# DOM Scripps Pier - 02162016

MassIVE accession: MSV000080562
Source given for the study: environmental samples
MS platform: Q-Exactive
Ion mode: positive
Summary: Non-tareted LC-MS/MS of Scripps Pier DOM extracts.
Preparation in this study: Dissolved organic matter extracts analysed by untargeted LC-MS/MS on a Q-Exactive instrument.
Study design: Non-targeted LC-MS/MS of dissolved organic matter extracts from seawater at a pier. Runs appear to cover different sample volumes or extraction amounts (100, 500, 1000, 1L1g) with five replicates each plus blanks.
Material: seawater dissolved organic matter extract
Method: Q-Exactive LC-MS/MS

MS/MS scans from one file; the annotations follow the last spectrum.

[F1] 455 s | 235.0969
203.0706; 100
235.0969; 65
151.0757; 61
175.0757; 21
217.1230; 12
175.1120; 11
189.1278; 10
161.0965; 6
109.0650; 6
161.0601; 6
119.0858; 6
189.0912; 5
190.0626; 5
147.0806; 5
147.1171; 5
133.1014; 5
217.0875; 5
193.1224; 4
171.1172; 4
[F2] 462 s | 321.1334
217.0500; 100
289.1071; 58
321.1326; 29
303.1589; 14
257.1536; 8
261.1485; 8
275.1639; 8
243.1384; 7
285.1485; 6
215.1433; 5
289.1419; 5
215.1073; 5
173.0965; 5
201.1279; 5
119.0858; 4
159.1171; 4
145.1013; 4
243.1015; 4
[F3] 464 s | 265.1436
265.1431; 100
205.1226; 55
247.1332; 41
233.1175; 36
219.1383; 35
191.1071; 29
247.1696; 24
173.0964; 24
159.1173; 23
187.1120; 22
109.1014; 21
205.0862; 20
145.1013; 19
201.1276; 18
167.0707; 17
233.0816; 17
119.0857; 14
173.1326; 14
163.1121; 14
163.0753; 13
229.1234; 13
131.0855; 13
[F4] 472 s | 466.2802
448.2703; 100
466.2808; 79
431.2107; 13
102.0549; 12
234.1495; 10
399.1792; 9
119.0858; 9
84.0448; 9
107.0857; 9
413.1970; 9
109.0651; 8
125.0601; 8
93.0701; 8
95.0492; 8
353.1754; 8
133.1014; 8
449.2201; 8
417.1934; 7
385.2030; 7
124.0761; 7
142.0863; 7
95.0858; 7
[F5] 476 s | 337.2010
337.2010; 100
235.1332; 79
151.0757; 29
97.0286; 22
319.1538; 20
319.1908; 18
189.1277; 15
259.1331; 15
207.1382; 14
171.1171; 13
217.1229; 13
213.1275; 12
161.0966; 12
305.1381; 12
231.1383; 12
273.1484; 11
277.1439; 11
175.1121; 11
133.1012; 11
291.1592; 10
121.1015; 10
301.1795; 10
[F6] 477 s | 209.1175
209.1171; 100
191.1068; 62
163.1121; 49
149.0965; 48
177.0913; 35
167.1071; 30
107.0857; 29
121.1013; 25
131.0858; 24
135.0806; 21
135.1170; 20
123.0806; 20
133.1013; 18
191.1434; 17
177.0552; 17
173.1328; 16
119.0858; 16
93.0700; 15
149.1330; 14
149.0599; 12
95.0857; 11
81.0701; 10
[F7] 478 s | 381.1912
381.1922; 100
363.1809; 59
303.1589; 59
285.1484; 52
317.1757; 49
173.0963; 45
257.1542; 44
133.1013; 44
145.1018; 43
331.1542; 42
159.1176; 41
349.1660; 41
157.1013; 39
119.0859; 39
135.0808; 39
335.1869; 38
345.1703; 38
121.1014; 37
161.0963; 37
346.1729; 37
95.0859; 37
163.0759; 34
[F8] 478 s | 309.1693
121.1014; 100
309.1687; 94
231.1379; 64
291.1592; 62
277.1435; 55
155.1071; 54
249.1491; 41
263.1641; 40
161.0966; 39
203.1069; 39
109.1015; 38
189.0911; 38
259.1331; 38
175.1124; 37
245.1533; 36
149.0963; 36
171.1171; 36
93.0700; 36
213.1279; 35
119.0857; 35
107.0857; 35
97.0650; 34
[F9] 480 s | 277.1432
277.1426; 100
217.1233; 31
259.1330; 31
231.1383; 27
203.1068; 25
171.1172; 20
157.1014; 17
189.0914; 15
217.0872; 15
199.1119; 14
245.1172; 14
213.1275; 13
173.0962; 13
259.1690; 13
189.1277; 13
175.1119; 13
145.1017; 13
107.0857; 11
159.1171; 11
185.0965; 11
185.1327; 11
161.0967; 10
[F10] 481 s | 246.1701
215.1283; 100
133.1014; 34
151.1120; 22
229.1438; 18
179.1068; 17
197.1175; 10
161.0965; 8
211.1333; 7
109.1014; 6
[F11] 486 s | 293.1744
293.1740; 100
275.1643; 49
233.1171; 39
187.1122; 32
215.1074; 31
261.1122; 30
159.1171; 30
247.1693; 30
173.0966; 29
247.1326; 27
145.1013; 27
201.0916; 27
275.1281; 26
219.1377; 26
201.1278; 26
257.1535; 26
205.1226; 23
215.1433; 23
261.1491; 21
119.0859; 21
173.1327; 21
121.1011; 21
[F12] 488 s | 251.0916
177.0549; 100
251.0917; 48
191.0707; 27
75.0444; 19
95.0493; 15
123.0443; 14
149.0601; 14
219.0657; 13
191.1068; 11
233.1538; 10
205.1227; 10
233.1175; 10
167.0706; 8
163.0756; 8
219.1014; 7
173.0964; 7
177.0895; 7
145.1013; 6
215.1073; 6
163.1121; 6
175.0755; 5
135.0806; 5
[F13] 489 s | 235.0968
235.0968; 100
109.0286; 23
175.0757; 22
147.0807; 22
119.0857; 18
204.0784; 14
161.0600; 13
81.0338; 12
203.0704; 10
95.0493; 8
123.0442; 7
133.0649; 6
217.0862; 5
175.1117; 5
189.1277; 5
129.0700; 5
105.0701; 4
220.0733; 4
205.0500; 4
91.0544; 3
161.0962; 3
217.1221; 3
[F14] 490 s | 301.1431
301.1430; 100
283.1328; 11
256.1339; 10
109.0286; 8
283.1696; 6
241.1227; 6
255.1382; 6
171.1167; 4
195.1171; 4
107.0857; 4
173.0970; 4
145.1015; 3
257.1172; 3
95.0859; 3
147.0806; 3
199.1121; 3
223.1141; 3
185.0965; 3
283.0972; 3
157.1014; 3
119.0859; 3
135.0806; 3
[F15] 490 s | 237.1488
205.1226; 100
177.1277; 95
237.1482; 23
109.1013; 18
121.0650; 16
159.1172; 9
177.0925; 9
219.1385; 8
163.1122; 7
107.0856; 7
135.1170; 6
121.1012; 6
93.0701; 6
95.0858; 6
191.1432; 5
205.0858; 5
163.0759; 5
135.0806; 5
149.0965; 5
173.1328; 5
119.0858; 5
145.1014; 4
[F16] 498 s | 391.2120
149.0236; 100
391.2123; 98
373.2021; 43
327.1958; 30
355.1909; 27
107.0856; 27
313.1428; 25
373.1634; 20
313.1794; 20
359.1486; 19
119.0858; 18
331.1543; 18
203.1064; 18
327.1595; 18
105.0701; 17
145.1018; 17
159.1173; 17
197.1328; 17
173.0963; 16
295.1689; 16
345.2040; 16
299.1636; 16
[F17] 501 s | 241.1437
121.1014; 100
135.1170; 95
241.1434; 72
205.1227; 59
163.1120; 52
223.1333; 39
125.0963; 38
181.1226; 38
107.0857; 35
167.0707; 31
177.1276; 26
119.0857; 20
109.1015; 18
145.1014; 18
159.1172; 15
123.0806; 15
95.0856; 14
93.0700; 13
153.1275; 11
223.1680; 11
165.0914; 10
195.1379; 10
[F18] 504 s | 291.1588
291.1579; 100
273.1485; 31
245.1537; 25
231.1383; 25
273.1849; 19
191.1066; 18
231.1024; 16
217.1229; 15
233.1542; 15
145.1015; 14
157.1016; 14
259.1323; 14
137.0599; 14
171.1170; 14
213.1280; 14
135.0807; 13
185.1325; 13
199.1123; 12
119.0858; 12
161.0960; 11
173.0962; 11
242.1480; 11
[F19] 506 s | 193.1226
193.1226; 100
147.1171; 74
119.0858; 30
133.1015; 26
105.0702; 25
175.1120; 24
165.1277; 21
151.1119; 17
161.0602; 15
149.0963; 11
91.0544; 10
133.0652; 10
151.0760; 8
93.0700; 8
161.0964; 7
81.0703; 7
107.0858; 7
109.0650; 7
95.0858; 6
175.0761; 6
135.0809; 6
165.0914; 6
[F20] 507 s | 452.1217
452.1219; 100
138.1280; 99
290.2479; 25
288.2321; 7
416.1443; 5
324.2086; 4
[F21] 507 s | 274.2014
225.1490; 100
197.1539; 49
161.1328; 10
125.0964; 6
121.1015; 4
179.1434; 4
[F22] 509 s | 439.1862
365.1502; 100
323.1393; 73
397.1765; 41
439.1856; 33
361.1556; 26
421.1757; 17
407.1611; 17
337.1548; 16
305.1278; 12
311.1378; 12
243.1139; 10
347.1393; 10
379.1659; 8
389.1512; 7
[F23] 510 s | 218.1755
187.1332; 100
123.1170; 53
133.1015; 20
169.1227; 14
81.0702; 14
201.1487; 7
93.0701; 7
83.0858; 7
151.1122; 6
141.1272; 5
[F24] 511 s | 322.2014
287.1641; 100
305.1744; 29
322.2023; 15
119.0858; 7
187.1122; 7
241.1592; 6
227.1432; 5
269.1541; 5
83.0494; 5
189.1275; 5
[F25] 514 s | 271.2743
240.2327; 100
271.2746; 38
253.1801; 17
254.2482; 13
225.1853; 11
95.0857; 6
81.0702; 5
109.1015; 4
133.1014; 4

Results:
F1 (235.0969): Ion formula C13H15O4+; adduct and structure open.
Fragment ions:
- 109.0650 = C7H9O+ (loss of C6H6O3)
- 119.0858 = C9H11+ (loss of C4H4O4)
- 133.1014 = C10H13+ (loss of C3H2O4)
- 147.0806 = C10H11O+ (loss of C3H4O3)
- 147.1171 = C11H15+ (loss of C2O4)
- 151.0757 = C9H11O2+ (loss of C4H4O2)
- 161.0601 = C10H9O2+ (loss of C3H6O2)
- 161.0965 = C11H13O+ (loss of C2H2O3)
- 175.0757 = C11H11O2+ (loss of C2H4O2)
- 189.0912 = C12H13O2+ (loss of CH2O2)
- 203.0706 = C12H11O3+ (loss of CH4O)
- 235.0969 = precursor
F2 (321.1334): C17H21O6+; most likely C17H20O6 as [M+H]+. No structure assigned.
Fragment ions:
- 119.0858 = C9H11+
- 145.1013 = C11H13+ (loss of C6H8O6)
- 159.1171 = C12H15+ (loss of C5H6O6)
- 173.0965 = C12H13O+ (loss of C5H8O5)
- 201.1279 = C14H17O+ (loss of C3H4O5)
- 215.1073 = C14H15O2+ (loss of C3H6O4)
- 215.1433 = C15H19O+ (loss of C2H2O5)
- 217.0500 = C12H9O4+ (loss of C5H12O2)
- 243.1015 = C15H15O3+ (loss of C2H6O3)
- 243.1384 = C16H19O2+ (loss of CH2O4)
- 289.1071 = C16H17O5+ (loss of CH4O)
- 321.1326 = precursor
F3 (265.1436): Ion formula C15H21O4+; adduct and structure open.
Fragment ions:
- 109.1014 = C8H13+ (loss of C7H8O4)
- 119.0857 = C9H11+ (loss of C6H10O4)
- 131.0855 = C10H11+ (loss of C5H10O4)
- 145.1013 = C11H13+ (loss of C4H8O4)
- 159.1173 = C12H15+ (loss of C3H6O4)
- 163.0753 = C10H11O2+ (loss of C5H10O2)
- 163.1121 = C11H15O+ (loss of C4H6O3)
- 167.0707 = C9H11O3+ (loss of C6H10O)
- 173.0964 = C12H13O+ (loss of C3H8O3)
- 173.1326 = C13H17+ (loss of C2H4O4)
- 187.1120 = C13H15O+ (loss of C2H6O3)
- 191.1071 = C12H15O2+ (loss of C3H6O2)
- 201.1276 = C14H17O+ (loss of CH2O2 + H2O)
- 205.0862 = C12H13O3+ (loss of C3H8O)
- 205.1226 = C13H17O2+ (loss of C2H4O2)
- 219.1383 = C14H19O2+ (loss of CH2O2)
- 229.1234 = C15H17O2+ (loss of 2 H2O)
- 233.1175 = C14H17O3+ (loss of CH4O)
- 247.1332 = C15H19O3+ (loss of H2O)
- 265.1431 = precursor
F4 (466.2802): Ion formula C25H40NO7+; adduct and structure open.
Fragment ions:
- 84.0448 = C4H6NO+
- 93.0701 = C7H9+
- 95.0492 = C6H7O+
- 95.0858 = C7H11+
- 102.0549 = C4H8NO2+
- 107.0857 = C8H11+
- 109.0651 = C7H9O+
- 119.0858 = C9H11+
- 124.0761 = C7H10NO+
- 125.0601 = C7H9O2+
- 133.1014 = C10H13+
- 142.0863 = C7H12NO2+
- 234.1495 = C14H20NO2+
- 353.1754 = C22H25O4+ (loss of C3H15NO3)
- 448.2703 = C25H38NO6+ (loss of H2O)
- 466.2808 = precursor
F5 (337.2010): Ion formula C19H29O5+; adduct and structure open.
Fragment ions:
- 97.0286 = C5H5O2+
- 121.1015 = C9H13+
- 133.1012 = C10H13+
- 151.0757 = C9H11O2+ (loss of C10H18O3)
- 161.0966 = C11H13O+ (loss of C8H16O4)
- 171.1171 = C13H15+ (loss of C6H14O5)
- 175.1121 = C12H15O+ (loss of C7H14O4)
- 189.1277 = C13H17O+ (loss of C6H12O4)
- 207.1382 = C13H19O2+ (loss of C6H10O3)
- 217.1229 = C14H17O2+ (loss of C5H12O3)
- 231.1383 = C15H19O2+ (loss of C4H10O3)
- 235.1332 = C14H19O3+ (loss of C5H10O2)
- 259.1331 = C16H19O3+ (loss of C3H10O2)
- 273.1484 = C17H21O3+ (loss of C2H8O2)
- 277.1439 = C16H21O4+ (loss of C3H8O)
- 291.1592 = C17H23O4+ (loss of C2H6O)
- 301.1795 = C19H25O3+ (loss of 2 H2O)
- 319.1908 = C19H27O4+ (loss of H2O)
- 337.2010 = precursor
F6 (209.1175): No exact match. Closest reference: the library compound, CC(C(=O)O)=C1CCC2(C)CCC(=O)C(C)C2C1=O ([M+H]+ 265.1434), shifted by -56.0262 (-C3H4O). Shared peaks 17, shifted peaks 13. Likely C12H16O3, observed as [M+H]+. The formula is firmer than the structure.
Fragment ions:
- 81.0701 = C6H9+ (loss of C6H8O3)
- 93.0700 = C7H9+ (loss of C5H8O3)
- 95.0857 = C7H11+ (loss of C5H6O3)
- 107.0857 = C8H11+ (loss of C4H6O3)
- 119.0858 = C9H11+ (loss of C3H6O3)
- 121.1013 = C9H13+ (loss of C3H4O3)
- 123.0806 = C8H11O+ (loss of C4H6O2)
- 131.0858 = C10H11+ (loss of C2H6O3)
- 133.1013 = C10H13+ (loss of C2H4O3)
- 135.0806 = C9H11O+ (loss of C3H6O2)
- 135.1170 = C10H15+ (loss of C2H2O3)
- 149.0965 = C10H13O+ (loss of C2H4O2)
- 163.1121 = C11H15O+ (loss of CH2O2)
- 177.0913 = C11H13O2+ (loss of CH4O)
- 191.1068 = C12H15O2+ (loss of H2O)
- 209.1171 = precursor
F7 (381.1912): C20H29O7+; most likely C20H28O7 as [M+H]+. No structure assigned. (p = 0.95).
Fragment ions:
- 95.0859 = C7H11+
- 119.0859 = C9H11+
- 121.1014 = C9H13+
- 133.1013 = C10H13+
- 135.0808 = C9H11O+
- 145.1018 = C11H13+
- 157.1013 = C12H13+
- 159.1176 = C12H15+
- 161.0963 = C11H13O+
- 163.0759 = C10H11O2+
- 173.0963 = C12H13O+
- 257.1542 = C17H21O2+ (loss of C3H8O5)
- 285.1484 = C18H21O3+ (loss of C2H8O4)
- 303.1589 = C18H23O4+ (loss of C2H6O3)
- 317.1757 = C19H25O4+ (loss of CH2O2 + H2O)
- 331.1542 = C19H23O5+ (loss of CH6O2)
- 345.1703 = C20H25O5+ (loss of 2 H2O)
- 349.1660 = C19H25O6+ (loss of CH4O)
- 363.1809 = C20H27O6+ (loss of H2O)
- 381.1922 = precursor
F8 (309.1693): Ion formula C17H25O5+; adduct and structure open.
Fragment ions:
- 93.0700 = C7H9+
- 97.0650 = C6H9O+
- 107.0857 = C8H11+
- 109.1015 = C8H13+
- 119.0857 = C9H11+ (loss of C8H14O5)
- 121.1014 = C9H13+ (loss of C8H12O5)
- 149.0963 = C10H13O+ (loss of C7H12O4)
- 155.1071 = C9H15O2+ (loss of C8H10O3)
- 161.0966 = C11H13O+ (loss of C6H12O4)
- 171.1171 = C13H15+ (loss of C4H10O5)
- 175.1124 = C12H15O+ (loss of C5H10O4)
- 189.0911 = C12H13O2+ (loss of C5H12O3)
- 203.1069 = C13H15O2+ (loss of C4H10O3)
- 213.1279 = C15H17O+ (loss of C2H8O4)
- 231.1379 = C15H19O2+ (loss of C2H6O3)
- 245.1533 = C16H21O2+ (loss of CH2O2 + H2O)
- 249.1491 = C15H21O3+ (loss of C2H4O2)
- 259.1331 = C16H19O3+ (loss of CH6O2)
- 263.1641 = C16H23O3+ (loss of CH2O2)
- 277.1435 = C16H21O4+ (loss of CH4O)
- 291.1592 = C17H23O4+ (loss of H2O)
- 309.1687 = precursor
F9 (277.1432): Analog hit: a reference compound | CC(C(=O)O)=C1CCC2(C)CCC(=O)C(C)C2C1=O | [M+H]+ | delta +12.0000 | +C. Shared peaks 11, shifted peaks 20. So [M+H]+ of C16H20O4. The link is tentative. Possibly an in-source product of F8.
Fragment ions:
- 107.0857 = C8H11+ (loss of C8H10O4)
- 145.1017 = C11H13+ (loss of C5H8O4)
- 157.1014 = C12H13+ (loss of C4H8O4)
- 159.1171 = C12H15+ (loss of C4H6O4)
- 161.0967 = C11H13O+ (loss of C5H8O3)
- 171.1172 = C13H15+ (loss of C3H6O4)
- 173.0962 = C12H13O+ (loss of C4H8O3)
- 175.1119 = C12H15O+ (loss of C4H6O3)
- 185.0965 = C13H13O+ (loss of C3H8O3)
- 185.1327 = C14H17+ (loss of C2H4O4)
- 189.0914 = C12H13O2+ (loss of C4H8O2)
- 189.1277 = C13H17O+ (loss of C3H4O3)
- 203.1068 = C13H15O2+ (loss of C3H6O2)
- 213.1275 = C15H17O+ (loss of CH2O2 + H2O)
- 217.1233 = C14H17O2+ (loss of C2H4O2)
- 231.1383 = C15H19O2+ (loss of CH2O2)
- 259.1330 = C16H19O3+ (loss of H2O)
- 277.1426 = precursor
F10 (246.1701): Ion formula C12H24NO4+; adduct and structure open. (p = 1.00).
Fragment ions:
- 109.1014 = C8H13+ (loss of C4H11NO4)
- 133.1014 = C10H13+ (loss of C2H11NO4)
- 151.1120 = C10H15O+ (loss of C2H9NO3)
- 161.0965 = C11H13O+ (loss of CH11NO3)
- 179.1068 = C11H15O2+ (loss of CH9NO2)
- 197.1175 = C11H17O3+ (loss of CH7NO)
- 211.1333 = C12H19O3+ (loss of H2O + NH3)
- 215.1283 = C11H19O4+ (loss of CH5N)
- 229.1438 = C12H21O4+ (loss of NH3)
F11 (293.1744): Ion formula C17H25O4+; adduct and structure open.
Fragment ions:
- 119.0859 = C9H11+ (loss of C8H14O4)
- 121.1011 = C9H13+ (loss of C8H12O4)
- 145.1013 = C11H13+ (loss of C6H12O4)
- 159.1171 = C12H15+ (loss of C5H10O4)
- 173.0966 = C12H13O+ (loss of C5H12O3)
- 173.1327 = C13H17+ (loss of C4H8O4)
- 187.1122 = C13H15O+ (loss of C4H10O3)
- 201.1278 = C14H17O+ (loss of C3H8O3)
- 205.1226 = C13H17O2+ (loss of C4H8O2)
- 215.1074 = C14H15O2+ (loss of C3H10O2)
- 215.1433 = C15H19O+ (loss of C2H6O3)
- 219.1377 = C14H19O2+ (loss of C3H6O2)
- 233.1171 = C14H17O3+ (loss of C3H8O)
- 247.1326 = C15H19O3+ (loss of C2H6O)
- 247.1693 = C16H23O2+ (loss of CH2O2)
- 257.1535 = C17H21O2+ (loss of 2 H2O)
- 261.1491 = C16H21O3+ (loss of CH4O)
- 275.1643 = C17H23O3+ (loss of H2O)
- 293.1740 = precursor
F12 (251.0916): Ion formula C13H15O5+; adduct and structure open.
Fragment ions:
- 75.0444 = C3H7O2+ (loss of C10H8O3)
- 95.0493 = C6H7O+ (loss of C7H8O4)
- 123.0443 = C7H7O2+ (loss of C6H8O3)
- 135.0806 = C9H11O+ (loss of C4H4O4)
- 145.1013 = C11H13+ (loss of C2H2O5)
- 149.0601 = C9H9O2+ (loss of C4H6O3)
- 163.0756 = C10H11O2+ (loss of C3H4O3)
- 163.1121 = C11H15O+ (loss of C2O4)
- 167.0706 = C9H11O3+ (loss of C4H4O2)
- 173.0964 = C12H13O+ (loss of CH2O4)
- 175.0755 = C11H11O2+ (loss of C2H4O3)
- 177.0549 = C10H9O3+ (loss of C3H6O2)
- 191.0707 = C11H11O3+ (loss of C2H4O2)
- 219.0657 = C12H11O4+ (loss of CH4O)
- 251.0917 = precursor
F13 (235.0968): Ion formula C13H15O4+; adduct and structure open.
Fragment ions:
- 81.0338 = C5H5O+ (loss of C8H10O3)
- 91.0544 = C7H7+ (loss of C6H8O4)
- 95.0493 = C6H7O+ (loss of C7H8O3)
- 105.0701 = C8H9+ (loss of C5H6O4)
- 109.0286 = C6H5O2+ (loss of C7H10O2)
- 119.0857 = C9H11+ (loss of C4H4O4)
- 123.0442 = C7H7O2+ (loss of C6H8O2)
- 129.0700 = C10H9+ (loss of C3H6O4)
- 133.0649 = C9H9O+ (loss of C4H6O3)
- 147.0807 = C10H11O+ (loss of C3H4O3)
- 161.0600 = C10H9O2+ (loss of C3H6O2)
- 161.0962 = C11H13O+ (loss of C2H2O3)
- 175.0757 = C11H11O2+ (loss of C2H4O2)
- 203.0704 = C12H11O3+ (loss of CH4O)
- 204.0784 = C12H12O3+•
- 205.0500 = C11H9O4+ (loss of C2H6)
- 217.0862 = C13H13O3+ (loss of H2O)
- 220.0733 = C12H12O4+•
- 235.0968 = precursor
F14 (301.1431): Ion formula C18H21O4+; adduct and structure open. (p = 0.99).
Fragment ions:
- 95.0859 = C7H11+
- 107.0857 = C8H11+ (loss of C10H10O4)
- 109.0286 = C6H5O2+ (loss of C12H16O2)
- 119.0859 = C9H11+ (loss of C9H10O4)
- 135.0806 = C9H11O+ (loss of C9H10O3)
- 145.1015 = C11H13+ (loss of C7H8O4)
- 147.0806 = C10H11O+ (loss of C8H10O3)
- 157.1014 = C12H13+ (loss of C6H8O4)
- 171.1167 = C13H15+ (loss of C5H6O4)
- 173.0970 = C12H13O+ (loss of C6H8O3)
- 185.0965 = C13H13O+ (loss of C5H8O3)
- 195.1171 = C15H15+ (loss of C3H6O4)
- 199.1121 = C14H15O+ (loss of C4H6O3)
- 241.1227 = C16H17O2+ (loss of C2H4O2)
- 255.1382 = C17H19O2+ (loss of CH2O2)
- 257.1172 = C16H17O3+ (loss of C2H4O)
- 283.1328 = C18H19O3+ (loss of H2O)
- 301.1430 = precursor
F15 (237.1488): Level 3: related to the [M+H]+ ion of Methyl jasmonate, CCC=CCC1C(=O)CCC1CC(=O)OC, with +C (+12.0000 Da). (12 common, 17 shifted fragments) Likely C14H20O3, observed as [M+H]+. Treat the relationship as a lead only.
Fragment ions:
- 93.0701 = C7H9+ (loss of C7H12O3)
- 95.0858 = C7H11+ (loss of C7H10O3)
- 107.0856 = C8H11+ (loss of C6H10O3)
- 109.1013 = C8H13+ (loss of C6H8O3)
- 119.0858 = C9H11+ (loss of C5H10O3)
- 121.0650 = C8H9O+ (loss of C6H12O2)
- 121.1012 = C9H13+ (loss of C5H8O3)
- 135.0806 = C9H11O+ (loss of C5H10O2)
- 135.1170 = C10H15+ (loss of C4H6O3)
- 145.1014 = C11H13+ (loss of C3H8O3)
- 149.0965 = C10H13O+ (loss of C4H8O2)
- 159.1172 = C12H15+ (loss of C2H6O3)
- 163.0759 = C10H11O2+ (loss of C4H10O)
- 163.1122 = C11H15O+ (loss of C3H6O2)
- 173.1328 = C13H17+ (loss of CH2O2 + H2O)
- 177.1277 = C12H17O+ (loss of C2H4O2)
- 205.1226 = C13H17O2+ (loss of CH4O)
- 219.1385 = C14H19O2+ (loss of H2O)
- 237.1482 = precursor
F16 (391.2120): Ion formula C22H31O6+; adduct and structure open.
Fragment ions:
- 105.0701 = C8H9+
- 107.0856 = C8H11+
- 119.0858 = C9H11+
- 145.1018 = C11H13+
- 149.0236 = C8H5O3+
- 159.1173 = C12H15+
- 173.0963 = C12H13O+
- 197.1328 = C15H17+ (loss of C7H14O6)
- 203.1064 = C13H15O2+ (loss of C9H16O4)
- 295.1689 = C20H23O2+ (loss of C2H8O4)
- 313.1794 = C20H25O3+ (loss of C2H6O3)
- 327.1595 = C20H23O4+ (loss of C2H8O2)
- 327.1958 = C21H27O3+ (loss of CH2O2 + H2O)
- 331.1543 = C19H23O5+ (loss of C3H8O)
- 355.1909 = C22H27O4+ (loss of 2 H2O)
- 373.2021 = C22H29O5+ (loss of H2O)
- 391.2123 = precursor
F17 (241.1437): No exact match. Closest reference: 3-Butylidene-6,7-dihydroxy-4,5,6,7-tetrahydro-2-benzofuran-1(3H)-one, CCC=Cc1oc(O)c2c1CCC(O)C2O ([M+H]+ 225.1121), shifted by +16.0313 (+CH4). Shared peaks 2, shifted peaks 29. So [M+H]+ of C13H20O4. The scaffold is a hypothesis.
Fragment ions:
- 93.0700 = C7H9+ (loss of C6H12O4)
- 95.0856 = C7H11+ (loss of C6H10O4)
- 107.0857 = C8H11+ (loss of C5H10O4)
- 109.1015 = C8H13+ (loss of C5H8O4)
- 119.0857 = C9H11+ (loss of C4H10O4)
- 121.1014 = C9H13+ (loss of C4H8O4)
- 123.0806 = C8H11O+ (loss of C5H10O3)
- 125.0963 = C8H13O+ (loss of C5H8O3)
- 135.1170 = C10H15+ (loss of C3H6O4)
- 145.1014 = C11H13+ (loss of C2H8O4)
- 153.1275 = C10H17O+ (loss of C3H4O3)
- 159.1172 = C12H15+ (loss of CH6O4)
- 163.1120 = C11H15O+ (loss of C2H6O3)
- 165.0914 = C10H13O2+ (loss of C3H8O2)
- 177.1276 = C12H17O+ (loss of CH2O2 + H2O)
- 181.1226 = C11H17O2+ (loss of C2H4O2)
- 195.1379 = C12H19O2+ (loss of CH2O2)
- 205.1227 = C13H17O2+ (loss of 2 H2O)
- 223.1333 = C13H19O3+ (loss of H2O)
- 241.1434 = precursor
F18 (291.1588): Ion formula C17H23O4+; adduct and structure open. (p = 0.96).
Fragment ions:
- 119.0858 = C9H11+ (loss of C8H12O4)
- 135.0807 = C9H11O+ (loss of C8H12O3)
- 137.0599 = C8H9O2+ (loss of C9H14O2)
- 145.1015 = C11H13+ (loss of C6H10O4)
- 157.1016 = C12H13+ (loss of C5H10O4)
- 161.0960 = C11H13O+ (loss of C6H10O3)
- 171.1170 = C13H15+ (loss of C4H8O4)
- 173.0962 = C12H13O+ (loss of C5H10O3)
- 185.1325 = C14H17+ (loss of C3H6O4)
- 191.1066 = C12H15O2+ (loss of C5H8O2)
- 199.1123 = C14H15O+ (loss of C3H8O3)
- 213.1280 = C15H17O+ (loss of C2H6O3)
- 217.1229 = C14H17O2+ (loss of C3H6O2)
- 231.1024 = C14H15O3+ (loss of C3H8O)
- 231.1383 = C15H19O2+ (loss of C2H4O2)
- 233.1542 = C15H21O2+ (loss of C2H2O2)
- 245.1537 = C16H21O2+ (loss of CH2O2)
- 273.1485 = C17H21O3+ (loss of H2O)
- 291.1579 = precursor
F19 (193.1226): Ion formula C12H17O2+; adduct and structure open. (p = 1.00).
Fragment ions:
- 81.0703 = C6H9+ (loss of C6H8O2)
- 91.0544 = C7H7+ (loss of C5H10O2)
- 93.0700 = C7H9+ (loss of C5H8O2)
- 95.0858 = C7H11+ (loss of C5H6O2)
- 105.0702 = C8H9+ (loss of C4H8O2)
- 107.0858 = C8H11+ (loss of C4H6O2)
- 109.0650 = C7H9O+ (loss of C5H8O)
- 119.0858 = C9H11+ (loss of C3H6O2)
- 133.0652 = C9H9O+ (loss of C3H8O)
- 133.1015 = C10H13+ (loss of C2H4O2)
- 135.0809 = C9H11O+ (loss of C3H6O)
- 147.1171 = C11H15+ (loss of CH2O2)
- 149.0963 = C10H13O+ (loss of C2H4O)
- 151.0760 = C9H11O2+ (loss of C3H6)
- 151.1119 = C10H15O+ (loss of C2H2O)
- 161.0964 = C11H13O+ (loss of CH4O)
- 165.0914 = C10H13O2+ (loss of C2H4)
- 165.1277 = C11H17O+ (loss of CO)
- 175.1120 = C12H15O+ (loss of H2O)
- 193.1226 = precursor
F20 (452.1217): No confident match or formula.
F21 (274.2014): Ion formula C14H28NO4+; adduct and structure open. (p = 1.00).
Fragment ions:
- 121.1015 = C9H13+ (loss of C5H15NO4)
- 125.0964 = C8H13O+ (loss of C6H15NO3)
- 161.1328 = C12H17+ (loss of C2H11NO4)
- 179.1434 = C12H19O+ (loss of C2H9NO3)
- 197.1539 = C12H21O2+ (loss of C2H7NO2)
- 225.1490 = C13H21O3+ (loss of CH7NO)
F22 (439.1862): C24H27N2O6+; most likely C24H26N2O6 as [M+H]+. No structure assigned.
Fragment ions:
- 243.1139 = C14H15N2O2+ (loss of C10H12O4)
- 311.1378 = C15H21NO6+•
- 323.1393 = C19H19N2O3+ (loss of C5H8O3)
- 337.1548 = C20H21N2O3+ (loss of C4H6O3)
- 347.1393 = C21H19N2O3+ (loss of C3H8O3)
- 361.1556 = C22H21N2O3+ (loss of C2H6O3)
- 365.1502 = C21H21N2O4+ (loss of C3H6O2)
- 379.1659 = C22H23N2O4+ (loss of C2H4O2)
- 389.1512 = C23H21N2O4+ (loss of CH6O2)
- 397.1765 = C22H25N2O5+ (loss of C2H2O)
- 407.1611 = C23H23N2O5+ (loss of CH4O)
- 421.1757 = C24H25N2O5+ (loss of H2O)
- 439.1856 = precursor
F23 (218.1755): Ion formula C11H24NO3+; adduct and structure open. Likely class: Fatty Acyls.
Fragment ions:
- 81.0702 = C6H9+ (loss of C5H15NO3)
- 83.0858 = C6H11+ (loss of C5H13NO3)
- 93.0701 = C7H9+ (loss of C4H15NO3)
- 123.1170 = C9H15+ (loss of C2H9NO3)
- 133.1015 = C10H13+ (loss of CH11NO3)
- 141.1272 = C9H17O+ (loss of C2H7NO2)
- 151.1122 = C10H15O+ (loss of CH9NO2)
- 169.1227 = C10H17O2+ (loss of CH7NO)
- 187.1332 = C10H19O3+ (loss of CH5N)
- 201.1487 = C11H21O3+ (loss of NH3)
F24 (322.2014): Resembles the [M+NH4]+ spectrum of Psilostachyin B (C=C1C(=O)OC2C1CCC(C)=C1CCC(=O)OC12C, m/z 280.1543); the precursor differs by +C3H6. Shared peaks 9, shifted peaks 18. So [M+NH4]+ of C18H24O4. The formula is firmer than the structure.
Fragment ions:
- 119.0858 = C9H11+
- 187.1122 = C13H15O+ (loss of C5H13NO3)
- 189.1275 = C13H17O+ (loss of C5H11NO3)
- 227.1432 = C16H19O+ (loss of C2H9NO3)
- 241.1592 = C17H21O+ (loss of CH7NO3)
- 269.1541 = C18H21O2+ (loss of 2 H2O + NH3)
- 287.1641 = C18H23O3+ (loss of H2O + NH3)
- 305.1744 = C18H25O4+ (loss of NH3)
- 322.2023 = precursor
F25 (271.2743): C16H35N2O+; most likely C16H34N2O as [M+H]+. No structure assigned. (p = 0.96).
Fragment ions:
- 81.0702 = C6H9+ (loss of C10H26N2O)
- 95.0857 = C7H11+ (loss of C9H24N2O)
- 109.1015 = C8H13+ (loss of C8H22N2O)
- 133.1014 = C10H13+ (loss of C6H22N2O)
- 240.2327 = C15H30NO+ (loss of CH5N)
- 254.2482 = C16H32NO+ (loss of NH3)
- 271.2746 = precursor
